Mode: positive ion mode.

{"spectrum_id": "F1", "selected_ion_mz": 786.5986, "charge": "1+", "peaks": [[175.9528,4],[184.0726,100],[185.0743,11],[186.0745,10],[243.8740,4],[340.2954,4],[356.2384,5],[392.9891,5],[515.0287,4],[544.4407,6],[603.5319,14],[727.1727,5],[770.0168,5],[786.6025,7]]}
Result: Lipid: PC 36:2 (C44H84NO8P, [M+H]+). RT = 7.1 min.
Peaks: m/z 786.6025 C44H85NO8P+ (precursor); m/z 603.5319 C39H71O4+ (C5H14NO4P lost); m/z 356.2384 C26H30N+; m/z 184.0726 C5H15NO4P+

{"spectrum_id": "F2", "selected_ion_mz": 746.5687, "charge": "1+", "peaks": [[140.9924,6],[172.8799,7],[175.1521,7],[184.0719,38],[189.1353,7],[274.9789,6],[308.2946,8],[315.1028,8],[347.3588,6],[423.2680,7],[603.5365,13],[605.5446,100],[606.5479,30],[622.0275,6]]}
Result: Composition C41H81NO8P+; not identified further. Likely class: Glycerophospholipids. RT = 7.7 min.
Peaks: m/z 603.5365 C39H71O4+ (C2H10NO4P lost); m/z 308.2946 C20H38NO+

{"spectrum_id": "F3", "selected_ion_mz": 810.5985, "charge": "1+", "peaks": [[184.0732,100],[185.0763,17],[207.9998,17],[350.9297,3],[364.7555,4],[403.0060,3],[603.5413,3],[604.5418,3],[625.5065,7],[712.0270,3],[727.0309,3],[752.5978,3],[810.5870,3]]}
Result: PC 38:4, C46H84NO8P, [M+H]+; phosphatidylcholine by its class-specific fragments. RT = 7.8 min.
Peaks: m/z 207.9998 C5H7NO6P+; m/z 184.0732 C5H15NO4P+

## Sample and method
Instrument: maXis
Study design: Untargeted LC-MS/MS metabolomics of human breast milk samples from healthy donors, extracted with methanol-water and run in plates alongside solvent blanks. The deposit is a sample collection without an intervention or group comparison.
Sample metadata: method: positive ESI, C18 RP-UPLC, maXis Impact, methanol blank; run type: blank
Repository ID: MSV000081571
